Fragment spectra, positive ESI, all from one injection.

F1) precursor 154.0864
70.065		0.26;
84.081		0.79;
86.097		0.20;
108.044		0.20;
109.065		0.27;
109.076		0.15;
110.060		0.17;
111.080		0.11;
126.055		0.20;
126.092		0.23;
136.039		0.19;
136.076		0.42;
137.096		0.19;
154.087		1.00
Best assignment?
Ion formula C8H12NO2+; adduct and structure open. Retention time: 0.7 min.
Peak formulas, by exact mass: m/z 154.087 precursor | m/z 136.076 C8H10NO+ loss of H2O | m/z 126.092 C7H12NO+ loss of CO | m/z 126.055 C6H8NO2+ loss of C2H4 | m/z 111.080 C7H11O+ loss of HNCO | m/z 110.060 C6H8NO+ loss of C2H4O | m/z 109.065 C7H9O+ loss of CH3NO | m/z 108.044 C6H6NO+ loss of C2H6O | m/z 84.081 C5H10N+ loss of C3H2O2 | m/z 70.065 C4H8N+ loss of C4H4O2

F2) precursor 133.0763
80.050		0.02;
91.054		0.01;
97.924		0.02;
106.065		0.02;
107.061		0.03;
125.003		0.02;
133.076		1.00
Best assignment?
Ion formula C8H9N2+; adduct and structure open. Retention time: 0.7 min.
Peak formulas, by exact mass: m/z 133.076 precursor | m/z 107.061 C6H7N2+ loss of C2H2 | m/z 106.065 C7H8N+ loss of HCN | m/z 91.054 C7H7+ loss of CH2N2 | m/z 80.050 C5H6N+ loss of C3H3N

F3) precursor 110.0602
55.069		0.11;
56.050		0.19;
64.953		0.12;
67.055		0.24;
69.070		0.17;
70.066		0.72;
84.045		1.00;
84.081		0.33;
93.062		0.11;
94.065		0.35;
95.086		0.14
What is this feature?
Ion formula C6H8NO+; adduct and structure open. Retention time: 0.7 min.
Peak formulas, by exact mass: m/z 84.045 C4H6NO+ loss of C2H2 | m/z 67.055 C5H7+ loss of HNCO | m/z 56.050 C3H6N+ loss of C3H2O

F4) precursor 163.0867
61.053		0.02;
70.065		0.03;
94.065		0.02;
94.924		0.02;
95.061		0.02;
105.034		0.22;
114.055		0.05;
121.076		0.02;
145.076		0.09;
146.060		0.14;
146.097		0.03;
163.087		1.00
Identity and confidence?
Ion formula C9H11N2O+; adduct and structure open. Retention time: 0.7 min.
Peak formulas, by exact mass: m/z 163.087 precursor | m/z 146.060 C9H8NO+ loss of NH3 | m/z 145.076 C9H9N2+ loss of H2O | m/z 121.076 C7H9N2+ loss of C2H2O | m/z 105.034 C7H5O+ loss of C2H6N2 | m/z 95.061 C5H7N2+ loss of C4H4O | m/z 94.065 C6H8N+ loss of C3H3NO | m/z 70.065 C4H8N+ loss of C5H3NO

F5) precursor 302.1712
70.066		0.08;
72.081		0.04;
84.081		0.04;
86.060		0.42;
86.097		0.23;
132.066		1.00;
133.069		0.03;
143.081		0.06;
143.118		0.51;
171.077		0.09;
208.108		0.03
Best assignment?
Ion C13H24N3O5+, likely [M+H]+ of C13H23N3O5; structure open. Class: Carboxylic acids and derivatives. Retention time: 0.7 min.
Peak formulas, by exact mass: m/z 171.077 C7H11N2O3+ | m/z 143.118 C7H15N2O+ | m/z 143.081 C6H11N2O2+ | m/z 132.066 C5H10NO3+ | m/z 86.097 C5H12N+ | m/z 86.060 C4H8NO+ | m/z 70.066 C4H8N+
Possible structures for C13H23N3O5 [M+H]+ (probability): CC(C)CC(NC(=O)CN)C(=O)N1CC(O)CC1C(=O)O (0.27) | CCC(C)C(NC(=O)CN)C(=O)N1CC(O)CC1C(=O)O (in silico) (0.06) | none of these (0.67)

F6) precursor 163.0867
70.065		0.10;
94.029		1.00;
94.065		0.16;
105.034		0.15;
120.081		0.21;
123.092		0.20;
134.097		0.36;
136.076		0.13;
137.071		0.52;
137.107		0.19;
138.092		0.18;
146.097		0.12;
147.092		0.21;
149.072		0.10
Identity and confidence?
Ion formula C9H11N2O+; adduct and structure open. Retention time: 0.7 min.
Peak formulas, by exact mass: m/z 149.072 C8H9N2O+ loss of CH2 | m/z 137.071 C7H9N2O+ loss of C2H2 | m/z 136.076 C8H10NO+ loss of HCN | m/z 120.081 C8H10N+ loss of HNCO | m/z 105.034 C7H5O+ loss of C2H6N2 | m/z 94.065 C6H8N+ loss of C3H3NO | m/z 94.029 C5H4NO+ loss of C4H7N | m/z 70.065 C4H8N+ loss of C5H3NO

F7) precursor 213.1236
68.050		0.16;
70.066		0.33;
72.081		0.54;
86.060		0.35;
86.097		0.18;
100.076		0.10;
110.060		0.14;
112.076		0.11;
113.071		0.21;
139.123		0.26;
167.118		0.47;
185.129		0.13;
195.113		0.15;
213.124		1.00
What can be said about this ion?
Ion C10H17N2O3+, likely [M+H]+ of C10H16N2O3; structure open. Retention time: 0.7 min.
Peak formulas, by exact mass: m/z 213.124 precursor | m/z 195.113 C10H15N2O2+ loss of H2O | m/z 185.129 C9H17N2O2+ loss of CO | m/z 167.118 C9H15N2O+ loss of CH2O2 | m/z 139.123 C8H15N2+ loss of C2H2O3 | m/z 113.071 C5H9N2O+ | m/z 112.076 C6H10NO+ | m/z 110.060 C6H8NO+ | m/z 100.076 C5H10NO+ | m/z 86.097 C5H12N+ | m/z 86.060 C4H8NO+ | m/z 72.081 C4H10N+ | m/z 70.066 C4H8N+ | m/z 68.050 C4H6N+

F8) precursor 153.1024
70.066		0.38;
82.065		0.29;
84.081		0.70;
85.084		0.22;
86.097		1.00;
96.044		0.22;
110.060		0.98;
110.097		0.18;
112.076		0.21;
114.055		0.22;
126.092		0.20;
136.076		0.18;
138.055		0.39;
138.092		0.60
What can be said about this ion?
Ion formula C8H13N2O+; adduct and structure open. Retention time: 0.8 min.
Peak formulas, by exact mass: m/z 136.076 C8H10NO+ loss of NH3 | m/z 126.092 C7H12NO+ loss of HCN | m/z 112.076 C6H10NO+ loss of C2H3N | m/z 110.097 C7H12N+ loss of HNCO | m/z 110.060 C6H8NO+ loss of C2H5N | m/z 96.044 C5H6NO+ loss of C3H7N | m/z 86.097 C5H12N+ loss of C3HNO | m/z 84.081 C5H10N+ loss of C3H3NO | m/z 82.065 C5H8N+ loss of C3H5NO | m/z 70.066 C4H8N+ loss of C4H5NO

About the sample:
Source: Homo sapiens
Mass spectrometer: Q Exactive
Study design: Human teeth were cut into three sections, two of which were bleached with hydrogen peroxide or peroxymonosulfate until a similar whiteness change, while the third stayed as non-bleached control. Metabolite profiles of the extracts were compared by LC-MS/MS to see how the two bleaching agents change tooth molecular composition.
Treatment: hydrogen peroxide bleaching
Method: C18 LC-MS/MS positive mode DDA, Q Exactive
Material: tooth crown (enamel and dentin)
Project: phase 3 300 human teeth samples
Keywords: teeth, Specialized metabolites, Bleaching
